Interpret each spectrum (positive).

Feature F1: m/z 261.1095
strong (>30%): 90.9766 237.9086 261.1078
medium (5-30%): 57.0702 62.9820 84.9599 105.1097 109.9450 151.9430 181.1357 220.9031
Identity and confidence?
Unknown. Observed at 1.2 min.

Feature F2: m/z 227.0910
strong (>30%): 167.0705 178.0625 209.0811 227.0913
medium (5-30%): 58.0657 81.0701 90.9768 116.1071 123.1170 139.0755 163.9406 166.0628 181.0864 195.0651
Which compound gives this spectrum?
The ion is C11H15O5+. May be an in-source fragment. Confidence 1.00. Observed at 1.7 min.
Peak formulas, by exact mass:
m/z 227.0913 precursor
m/z 209.0811 C11H13O4+ (H2O lost)
m/z 195.0651 C10H11O4+ (CH4O lost)
m/z 181.0864 C10H13O3+ (CH2O2 lost)
m/z 178.0625 C10H10O3+•
m/z 167.0705 C9H11O3+ (C2H4O2 lost)
m/z 166.0628 C9H10O3+•
m/z 139.0755 C8H11O2+ (C3H4O3 lost)
m/z 81.0701 C6H9+

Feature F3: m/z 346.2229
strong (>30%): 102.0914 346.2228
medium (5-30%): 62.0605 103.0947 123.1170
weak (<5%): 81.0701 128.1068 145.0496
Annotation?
Ion C17H32NO6+, likely [M+H]+ of C17H31NO6; structure open. Confidence 0.99. Observed at 1.2 min.
Structure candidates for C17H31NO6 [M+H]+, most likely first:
CC1(C)CC(OC(=O)CCC(=O)OCCO)CC(C)(C)N1CCO (in silico), p=16%
CC1(C)CC(OCCOC(=O)CCC(=O)O)CC(C)(C)N1CCO (in silico), p=5%
none of these, p=79%
Peak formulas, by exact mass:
m/z 346.2228 precursor
m/z 145.0496 C6H9O4+
m/z 123.1170 C9H15+
m/z 102.0914 C5H12NO+
m/z 81.0701 C6H9+
m/z 62.0605 C2H8NO+

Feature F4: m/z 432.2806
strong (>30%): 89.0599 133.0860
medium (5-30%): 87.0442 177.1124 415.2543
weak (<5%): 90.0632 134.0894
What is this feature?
[M+NH4]+ of C18H38O10: Nonaethylene glycol, OCCOCCOCCOCCOCCOCCOCCOCCOCCO, or an isomer much like it. Likely class: Organooxygen compounds. Confidence 0.94. Observed at 1.9 min.
Structure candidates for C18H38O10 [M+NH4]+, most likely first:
Nonaethylene glycol, OCCOCCOCCOCCOCCOCCOCCOCCOCCO, p=44%
none of these, p=56%
Peak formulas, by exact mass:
m/z 415.2543 C18H39O10+ (NH3 lost)
m/z 177.1124 C8H17O4+
m/z 133.0860 C6H13O3+
m/z 89.0599 C4H9O2+
m/z 87.0442 C4H7O2+

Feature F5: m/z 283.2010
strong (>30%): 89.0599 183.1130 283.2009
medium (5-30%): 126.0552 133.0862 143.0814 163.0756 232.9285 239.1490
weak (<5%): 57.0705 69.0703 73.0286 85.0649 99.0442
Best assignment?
Ion C15H27N2O3+, likely [M+H]+ of C15H26N2O3; structure open. Confidence 0.92. Observed at 0.5 min.
Structure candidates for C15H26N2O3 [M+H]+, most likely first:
CC1(C)CC(O)CC(C)(C)N1CCN1C(=O)CCC1=O (in silico), p=14%
none of these, p=86%
Peak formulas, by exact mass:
m/z 283.2009 precursor
m/z 183.1130 C9H15N2O2+
m/z 143.0814 C6H11N2O2+
m/z 126.0552 C6H8NO2+
m/z 99.0442 C5H7O2+
m/z 85.0649 C5H9O+
m/z 73.0286 C3H5O2+
m/z 69.0703 C5H9+
m/z 57.0705 C4H9+

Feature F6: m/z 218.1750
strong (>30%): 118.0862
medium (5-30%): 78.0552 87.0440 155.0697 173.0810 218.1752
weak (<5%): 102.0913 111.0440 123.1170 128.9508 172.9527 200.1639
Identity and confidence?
Ion C11H24NO3+, likely [M+H]+ of C11H23NO3; structure open. Confidence 0.98. Observed at 0.4 min.
Structure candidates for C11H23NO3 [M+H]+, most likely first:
CC1(C)CC(O)CC(C)(C)N1CC(O)O (in silico), p=15%
1-(2-hydroxyethoxy)-2,2,6,6-tetramethylpiperidin-4-ol, CC1(C)CC(O)CC(C)(C)N1OCCO, p=4%
1-(2-hydroperoxyethyl)-2,2,6,6-tetramethylpiperidin-4-ol, CC1(C)CC(O)CC(C)(C)N1CCOO, p=3%
none of these, p=78%
Peak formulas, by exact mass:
m/z 218.1752 precursor
m/z 200.1639 C11H22NO2+ (H2O lost)
m/z 123.1170 C9H15+ (C2H9NO3 lost)
m/z 118.0862 C5H12NO2+
m/z 111.0440 C6H7O2+
m/z 87.0440 C4H7O2+
m/z 78.0552 C2H8NO2+

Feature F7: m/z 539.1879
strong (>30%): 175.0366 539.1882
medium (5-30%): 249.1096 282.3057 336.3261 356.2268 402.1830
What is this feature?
Unknown. Observed at 1.9 min.

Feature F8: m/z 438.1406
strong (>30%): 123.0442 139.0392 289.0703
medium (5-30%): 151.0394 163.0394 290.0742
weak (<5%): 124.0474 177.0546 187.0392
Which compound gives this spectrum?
Ion C20H24NO10+, likely [M+NH4]+ of C20H20O10; structure open. Likely class: Flavonoids. Confidence 0.98. Observed at 1.5 min.
Peak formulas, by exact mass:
m/z 289.0703 C15H13O6+
m/z 187.0392 C11H7O3+
m/z 163.0394 C9H7O3+
m/z 151.0394 C8H7O3+
m/z 139.0392 C7H7O3+
m/z 123.0442 C7H7O2+

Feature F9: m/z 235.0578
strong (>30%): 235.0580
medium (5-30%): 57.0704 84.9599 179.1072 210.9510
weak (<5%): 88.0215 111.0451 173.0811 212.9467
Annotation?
No confident match or formula. Observed at 0.9 min.

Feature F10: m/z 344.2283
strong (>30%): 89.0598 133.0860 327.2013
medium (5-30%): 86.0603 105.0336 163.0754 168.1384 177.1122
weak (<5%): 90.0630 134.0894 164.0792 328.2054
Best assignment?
Best structure, with high confidence: heptaethylene glycol, OCCOCCOCCOCCOCCOCCOCCO (C14H30O8, [M+NH4]+). Confidence 0.95. Observed at 1.7 min.
Structure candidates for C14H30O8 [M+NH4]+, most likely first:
heptaethylene glycol, OCCOCCOCCOCCOCCOCCOCCO, p=95%
none of these, p=5%
Peak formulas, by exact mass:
m/z 327.2013 C14H31O8+ (NH3 lost)
m/z 177.1122 C8H17O4+ (piece *CCOCCOCCOCCO)
m/z 168.1384 C10H18NO+
m/z 163.0754 C10H11O2+
m/z 133.0860 C6H13O3+ (piece *CCOCCOCCO)
m/z 105.0336 C7H5O+
m/z 89.0598 C4H9O2+ (piece *CCOCCO)

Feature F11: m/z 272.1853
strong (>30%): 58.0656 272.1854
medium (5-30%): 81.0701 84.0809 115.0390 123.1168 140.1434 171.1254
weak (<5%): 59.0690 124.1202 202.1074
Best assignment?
Ion C14H26NO4+, likely [M+H]+ of C14H25NO4; structure open. Likely class: Fatty Acyls. Confidence 0.97. Observed at 1.7 min.
Structure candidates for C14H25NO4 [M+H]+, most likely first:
COC(=O)CCC(=O)OC1CC(C)(C)NC(C)(C)C1, p=25%
CC1(C)CC(OC(=O)CCCC(=O)O)CC(C)(C)N1, p=23%
CC(CC(=O)OC1CC(C)(C)NC(C)(C)C1)C(=O)O, p=4%
none of these, p=48%
Peak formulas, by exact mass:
m/z 272.1854 precursor
m/z 202.1074 C9H16NO4+ (C5H10 lost)
m/z 140.1434 C9H18N+
m/z 123.1168 C9H15+
m/z 115.0390 C5H7O3+
m/z 84.0809 C5H10N+
m/z 81.0701 C6H9+
m/z 58.0656 C3H8N+

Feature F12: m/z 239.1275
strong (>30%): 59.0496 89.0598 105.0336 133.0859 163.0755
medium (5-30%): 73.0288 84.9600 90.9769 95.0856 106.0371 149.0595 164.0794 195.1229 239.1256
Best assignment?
Ion C13H19O4+, likely [M+H]+ of C13H18O4; structure open. Confidence 0.93. Observed at 0.1 min.
Structure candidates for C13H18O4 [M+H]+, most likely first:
2-[2-(2-methoxyethoxy)ethoxy]-1-phenylethanone, COCCOCCOCC(=O)c1ccccc1, p=14%
1-(2-hydroxypropoxy)propan-2-yl benzoate, CC(O)COCC(C)OC(=O)c1ccccc1, p=9%
none of these, p=77%
Peak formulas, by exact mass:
m/z 239.1256 precursor
m/z 163.0755 C10H11O2+ (C3H8O2 lost)
m/z 149.0595 C9H9O2+ (C4H10O2 lost)
m/z 133.0859 C6H13O3+
m/z 105.0336 C7H5O+
m/z 95.0856 C7H11+
m/z 89.0598 C4H9O2+
m/z 73.0288 C3H5O2+
m/z 59.0496 C3H7O+

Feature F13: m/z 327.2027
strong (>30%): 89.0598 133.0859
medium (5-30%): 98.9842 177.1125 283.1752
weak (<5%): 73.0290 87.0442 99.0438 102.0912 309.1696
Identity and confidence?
[M+H]+ of C14H30O8: heptaethylene glycol, OCCOCCOCCOCCOCCOCCOCCO, or an isomer much like it. Confidence 0.95. Observed at 1.7 min.
Structure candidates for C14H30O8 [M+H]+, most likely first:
heptaethylene glycol, OCCOCCOCCOCCOCCOCCOCCO, p=49%
none of these, p=51%
Peak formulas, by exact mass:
m/z 283.1752 C12H27O7+ (C2H4O lost)
m/z 177.1125 C8H17O4+
m/z 133.0859 C6H13O3+
m/z 99.0438 C5H7O2+
m/z 89.0598 C4H9O2+
m/z 87.0442 C4H7O2+

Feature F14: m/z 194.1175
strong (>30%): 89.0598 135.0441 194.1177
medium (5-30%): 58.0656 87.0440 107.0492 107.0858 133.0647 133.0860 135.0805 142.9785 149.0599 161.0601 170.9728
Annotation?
The ion is C11H16NO2+. Confidence 0.93. Observed at 0.7 min.
Structure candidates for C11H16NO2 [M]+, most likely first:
(4-carboxyphenyl)methyl-trimethylazanium, C[N+](C)(C)Cc1ccc(C(=O)O)cc1, p=10%
none of these, p=90%
Peak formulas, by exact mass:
m/z 194.1177 precursor
m/z 149.0599 C9H9O2+ (C2H7N lost)
m/z 135.0805 C9H11O+ (C2H5NO lost)
m/z 135.0441 C8H7O2+ (C3H9N lost)
m/z 133.0647 C9H9O+ (C2H7NO lost)
m/z 107.0858 C8H11+ (C3H5NO2 lost)
m/z 107.0492 C7H7O+ (C4H9NO lost)
m/z 87.0440 C4H7O2+
m/z 58.0656 C3H8N+

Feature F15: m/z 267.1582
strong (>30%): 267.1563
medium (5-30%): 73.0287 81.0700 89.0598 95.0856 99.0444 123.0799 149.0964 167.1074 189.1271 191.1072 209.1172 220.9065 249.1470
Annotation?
The ion is C15H23O4+. Confidence 0.97. Observed at 1.8 min.
Peak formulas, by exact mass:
m/z 267.1563 precursor
m/z 209.1172 C12H17O3+ (C3H6O lost)
m/z 191.1072 C12H15O2+ (C3H8O2 lost)
m/z 189.1271 C13H17O+ (C2H6O3 lost)
m/z 167.1074 C10H15O2+
m/z 149.0964 C10H13O+
m/z 123.0799 C8H11O+
m/z 99.0444 C5H7O2+
m/z 95.0856 C7H11+
m/z 81.0700 C6H9+
m/z 73.0287 C3H5O2+

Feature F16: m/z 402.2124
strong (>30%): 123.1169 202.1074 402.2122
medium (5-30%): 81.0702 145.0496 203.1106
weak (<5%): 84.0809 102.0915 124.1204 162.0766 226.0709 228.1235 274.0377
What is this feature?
Ion C19H32NO8+, likely [M+H]+ of C19H31NO8; structure open. Confidence 0.98. Observed at 1.6 min.
Structure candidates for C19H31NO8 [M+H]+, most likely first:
CC1(C)CC(OC(=O)CCC(=O)O)CC(C)(C)N1CCOC(=O)CCC(=O)O (in silico), p=22%
none of these, p=78%
Peak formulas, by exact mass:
m/z 402.2122 precursor
m/z 228.1235 C11H18NO4+
m/z 202.1074 C9H16NO4+
m/z 162.0766 C6H12NO4+
m/z 145.0496 C6H9O4+
m/z 123.1169 C9H15+
m/z 84.0809 C5H10N+
m/z 81.0702 C6H9+

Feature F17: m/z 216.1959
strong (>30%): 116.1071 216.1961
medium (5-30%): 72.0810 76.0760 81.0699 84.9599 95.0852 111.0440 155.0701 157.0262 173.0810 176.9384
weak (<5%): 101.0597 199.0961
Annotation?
Ion C12H26NO2+, likely [M+H]+ of C12H25NO2; structure open. Confidence 0.92. Observed at 0.5 min.
Structure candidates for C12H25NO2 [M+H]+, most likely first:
1-(2-hydroxypropyl)-2,2,6,6-tetramethylpiperidin-4-ol, CC(O)CN1C(C)(C)CC(O)CC1(C)C, p=14%
1-(3-hydroxypropyl)-2,2,6,6-tetramethylpiperidin-4-ol, CC1(C)CC(O)CC(C)(C)N1CCCO (in silico), p=13%
1-(2-methoxyethyl)-2,2,6,6-tetramethylpiperidin-4-ol, COCCN1C(C)(C)CC(O)CC1(C)C, p=6%
none of these, p=67%
Peak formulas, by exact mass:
m/z 216.1961 precursor
m/z 116.1071 C6H14NO+
m/z 101.0597 C5H9O2+
m/z 95.0852 C7H11+
m/z 81.0699 C6H9+
m/z 76.0760 C3H10NO+
m/z 72.0810 C4H10N+

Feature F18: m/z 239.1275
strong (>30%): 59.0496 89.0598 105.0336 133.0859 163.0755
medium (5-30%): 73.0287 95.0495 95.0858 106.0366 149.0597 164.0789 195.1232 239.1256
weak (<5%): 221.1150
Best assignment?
Ion C13H19O4+, likely [M+H]+ of C13H18O4; structure open. Confidence 0.93. Observed at 1.6 min.
Structure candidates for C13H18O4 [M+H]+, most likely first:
2-[2-(2-methoxyethoxy)ethoxy]-1-phenylethanone, COCCOCCOCC(=O)c1ccccc1, p=14%
1-(2-hydroxypropoxy)propan-2-yl benzoate, CC(O)COCC(C)OC(=O)c1ccccc1, p=9%
none of these, p=77%
Peak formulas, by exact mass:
m/z 239.1256 precursor
m/z 163.0755 C10H11O2+ (C3H8O2 lost)
m/z 149.0597 C9H9O2+ (C4H10O2 lost)
m/z 133.0859 C6H13O3+
m/z 105.0336 C7H5O+
m/z 95.0858 C7H11+
m/z 95.0495 C6H7O+
m/z 89.0598 C4H9O2+
m/z 73.0287 C3H5O2+
m/z 59.0496 C3H7O+

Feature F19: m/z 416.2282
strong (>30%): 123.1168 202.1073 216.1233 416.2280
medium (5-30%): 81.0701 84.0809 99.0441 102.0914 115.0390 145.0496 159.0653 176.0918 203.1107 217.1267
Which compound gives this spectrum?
Ion C20H34NO8+, likely [M+H]+ of C20H33NO8; structure open. Confidence 0.96. Observed at 1.9 min.
Peak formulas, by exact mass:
m/z 416.2280 precursor
m/z 216.1233 C10H18NO4+
m/z 202.1073 C9H16NO4+
m/z 176.0918 C7H14NO4+
m/z 159.0653 C7H11O4+
m/z 145.0496 C6H9O4+
m/z 123.1168 C9H15+
m/z 115.0390 C5H7O3+
m/z 102.0914 C5H12NO+
m/z 99.0441 C5H7O2+
m/z 84.0809 C5H10N+
m/z 81.0701 C6H9+

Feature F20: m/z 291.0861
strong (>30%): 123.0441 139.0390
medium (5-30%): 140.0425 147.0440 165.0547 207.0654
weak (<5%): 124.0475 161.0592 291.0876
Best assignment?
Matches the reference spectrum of epicatechin. Formula C15H14O6, ion [M+H]+, structure Oc1cc(O)c2c(c1)OC(c1ccc(O)c(O)c1)C(O)C2. Could also be 3`,4,4`,5,7-Pentahydroxyflavan (Oc1cc(O)c2c(c1)OC(c1ccc(O)c(O)c1)CC2O). Observed at 1.4 min.
Peak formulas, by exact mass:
m/z 291.0876 precursor
m/z 207.0654 C11H11O4+ (C4H4O2 lost)
m/z 165.0547 C9H9O3+
m/z 161.0592 C10H9O2+
m/z 147.0440 C9H7O2+
m/z 139.0390 C7H7O3+
m/z 123.0441 C7H7O2+

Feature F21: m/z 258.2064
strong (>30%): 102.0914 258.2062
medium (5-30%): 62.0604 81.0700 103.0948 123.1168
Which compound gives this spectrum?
Ion C14H28NO3+, likely [M+H]+ of C14H27NO3; structure open. Confidence 0.75. Observed at 1.6 min.
Structure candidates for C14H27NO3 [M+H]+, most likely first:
CCC(=O)OC1CC(C)(C)N(CCO)C(C)(C)C1 (in silico), p=6%
CCOC(=O)C1CC(C)(C)N(CCO)C(C)(C)C1, p=6%
none of these, p=88%
Peak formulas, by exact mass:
m/z 258.2062 precursor
m/z 123.1168 C9H15+
m/z 102.0914 C5H12NO+
m/z 81.0700 C6H9+
m/z 62.0604 C2H8NO+

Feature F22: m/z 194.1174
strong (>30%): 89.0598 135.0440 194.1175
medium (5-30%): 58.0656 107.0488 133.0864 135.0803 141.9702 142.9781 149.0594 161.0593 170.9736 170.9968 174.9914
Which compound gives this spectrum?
The ion is C11H16NO2+. Confidence 0.93. Observed at 0.4 min.
Peak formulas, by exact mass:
m/z 194.1175 precursor
m/z 149.0594 C9H9O2+ (C2H7N lost)
m/z 135.0803 C9H11O+ (C2H5NO lost)
m/z 135.0440 C8H7O2+ (C3H9N lost)
m/z 107.0488 C7H7O+ (C4H9NO lost)
m/z 58.0656 C3H8N+

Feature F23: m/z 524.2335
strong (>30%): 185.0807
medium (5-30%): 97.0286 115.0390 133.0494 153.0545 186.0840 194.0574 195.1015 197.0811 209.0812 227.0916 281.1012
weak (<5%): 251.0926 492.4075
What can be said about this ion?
Ion C22H38NO13+, likely [M+NH4]+ of C22H34O13; structure open. Confidence 0.96. Observed at 1.7 min.
Peak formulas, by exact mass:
m/z 281.1012 C14H17O6+
m/z 227.0916 C11H15O5+
m/z 209.0812 C11H13O4+
m/z 197.0811 C10H13O4+
m/z 195.1015 C11H15O3+
m/z 185.0807 C9H13O4+
m/z 153.0545 C8H9O3+
m/z 133.0494 C5H9O4+
m/z 115.0390 C5H7O3+
m/z 97.0286 C5H5O2+

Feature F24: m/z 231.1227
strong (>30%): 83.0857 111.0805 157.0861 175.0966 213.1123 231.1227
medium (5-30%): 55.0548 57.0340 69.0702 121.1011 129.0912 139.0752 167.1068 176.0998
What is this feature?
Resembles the [M+H]+ spectrum of Suberyl glycine (O=C(O)CCCCCCC(O)=NCC(=O)O, m/z 232.1179); the precursor differs by +CH -N. That gives C11H18O5 ([M+H]+). Treat the relationship as a lead only. Observed at 2.0 min.
Peak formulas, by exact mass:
m/z 231.1227 precursor
m/z 213.1123 C11H17O4+ (H2O lost)
m/z 175.0966 C8H15O4+ (C3H4O lost)
m/z 167.1068 C10H15O2+ (CH2O2 + H2O lost)
m/z 157.0861 C8H13O3+ (C3H6O2 lost)
m/z 139.0752 C8H11O2+ (C3H8O3 lost)
m/z 129.0912 C7H13O2+
m/z 111.0805 C7H11O+
m/z 83.0857 C6H11+
m/z 69.0702 C5H9+
m/z 55.0548 C4H7+

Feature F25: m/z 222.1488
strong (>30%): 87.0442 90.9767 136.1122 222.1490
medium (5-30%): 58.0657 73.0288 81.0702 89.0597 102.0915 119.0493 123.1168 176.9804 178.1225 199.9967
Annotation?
The ion is C13H20NO2+. Confidence 0.98. Observed at 1.7 min.
Peak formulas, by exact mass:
m/z 222.1490 precursor
m/z 178.1225 C11H16NO+ (C2H4O lost)
m/z 123.1168 C9H15+ (C4H5NO2 lost)
m/z 119.0493 C8H7O+
m/z 87.0442 C4H7O2+
m/z 81.0702 C6H9+
m/z 73.0288 C3H5O2+

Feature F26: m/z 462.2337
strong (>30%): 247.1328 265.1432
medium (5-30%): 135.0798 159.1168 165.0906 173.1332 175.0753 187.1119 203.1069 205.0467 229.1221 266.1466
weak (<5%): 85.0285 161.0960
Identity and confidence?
Ion C21H36NO10+, likely [M+NH4]+ of C21H32O10; structure open. Confidence 0.97. Observed at 1.5 min.
Structure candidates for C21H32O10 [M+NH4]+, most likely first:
dihydrophaseic acid 4-O-glucoside, CC(C=CC1(O)C2(C)COC1(C)CC(OC1OC(CO)C(O)C(O)C1O)C2)=CC(=O)O, p=27%
CC1C2(OC3OC(CO)C(O)C(O)C3O)CC34CC(=O)OC3(CC(O)C4C)C1(C)CO2, p=5%
none of these, p=68%
Peak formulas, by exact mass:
m/z 265.1432 C15H21O4+
m/z 247.1328 C15H19O3+
m/z 229.1221 C15H17O2+
m/z 203.1069 C13H15O2+
m/z 187.1119 C13H15O+
m/z 175.0753 C11H11O2+
m/z 173.1332 C13H17+
m/z 165.0906 C10H13O2+
m/z 161.0960 C11H13O+
m/z 159.1168 C12H15+
m/z 135.0798 C9H11O+
m/z 85.0285 C4H5O2+

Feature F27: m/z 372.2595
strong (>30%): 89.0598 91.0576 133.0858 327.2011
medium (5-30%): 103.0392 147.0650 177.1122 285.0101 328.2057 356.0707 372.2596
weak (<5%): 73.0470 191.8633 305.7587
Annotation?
Ion C16H38NO8+, likely [M+NH4]+ of C16H34O8; structure open. Likely class: Organooxygen compounds. Confidence 0.94. Observed at 1.7 min.
Structure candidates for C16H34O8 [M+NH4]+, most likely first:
CCOCCOCCOCCOCCOCCOCCOCCO, p=19%
CC(C)(C)OOCCOCCOCCOCCOCCOCCO (in silico), p=9%
none of these, p=72%
Peak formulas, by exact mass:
m/z 372.2596 precursor
m/z 327.2011 C14H31O8+ (C2H7N lost)
m/z 177.1122 C8H17O4+
m/z 147.0650 C6H11O4+
m/z 133.0858 C6H13O3+
m/z 103.0392 C4H7O3+
m/z 89.0598 C4H9O2+

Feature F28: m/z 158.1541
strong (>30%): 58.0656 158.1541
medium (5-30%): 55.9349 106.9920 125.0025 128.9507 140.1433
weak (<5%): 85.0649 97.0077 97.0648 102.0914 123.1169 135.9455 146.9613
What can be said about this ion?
Ion C9H20NO+, likely [M+H]+ of C9H19NO; structure open. Confidence 0.91. Observed at 0.3 min.
Structure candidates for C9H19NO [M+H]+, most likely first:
2,2,6,6-Tetramethyl-4-piperidinol, CC1(C)CC(O)CC(C)(C)N1, p=50%
6-ethyl-2,2-dimethylpiperidin-4-ol, CCC1CC(O)CC(C)(C)N1, p=3%
none of these, p=47%
Peak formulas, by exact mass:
m/z 158.1541 precursor
m/z 140.1433 C9H18N+ (H2O lost)
m/z 123.1169 C9H15+ (H2O + NH3 lost)
m/z 102.0914 C5H12NO+ (C4H8 lost)
m/z 85.0649 C5H9O+ (C4H11N lost)
m/z 58.0656 C3H8N+

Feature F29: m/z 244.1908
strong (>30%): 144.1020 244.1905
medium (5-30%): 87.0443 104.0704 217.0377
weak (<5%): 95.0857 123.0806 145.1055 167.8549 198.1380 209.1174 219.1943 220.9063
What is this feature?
Ion C13H26NO3+, likely [M+H]+ of C13H25NO3; structure open. Confidence 0.96. Observed at 0.5 min.
Structure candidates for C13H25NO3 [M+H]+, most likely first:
CC(=O)OCCN1C(C)(C)CC(O)CC1(C)C (in silico), p=13%
CC1(C)CC(O)CC(C)(C)N1CCCC(=O)O, p=6%
none of these, p=81%
Peak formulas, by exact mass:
m/z 244.1905 precursor
m/z 144.1020 C7H14NO2+
m/z 123.0806 C8H11O+
m/z 104.0704 C4H10NO2+
m/z 95.0857 C7H11+
m/z 87.0443 C4H7O2+

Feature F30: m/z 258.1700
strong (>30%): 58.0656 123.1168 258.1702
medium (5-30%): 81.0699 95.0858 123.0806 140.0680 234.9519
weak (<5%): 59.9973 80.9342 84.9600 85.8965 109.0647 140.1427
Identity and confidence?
Ion C13H24NO4+, likely [M+H]+ of C13H23NO4; structure open. Confidence 0.96. Observed at 0.9 min.
Structure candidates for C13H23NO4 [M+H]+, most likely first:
4-oxo-4-(2,2,6,6-tetramethylpiperidin-4-yl)oxybutanoic acid, CC1(C)CC(OC(=O)CCC(=O)O)CC(C)(C)N1, p=39%
COC(=O)CC(=O)OC1CC(C)(C)NC(C)(C)C1, p=7%
none of these, p=54%
Peak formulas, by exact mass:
m/z 258.1702 precursor
m/z 140.1427 C9H18N+
m/z 123.1168 C9H15+
m/z 123.0806 C8H11O+
m/z 109.0647 C7H9O+
m/z 95.0858 C7H11+
m/z 81.0699 C6H9+
m/z 58.0656 C3H8N+

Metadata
Instrument: Q Exactive
Sample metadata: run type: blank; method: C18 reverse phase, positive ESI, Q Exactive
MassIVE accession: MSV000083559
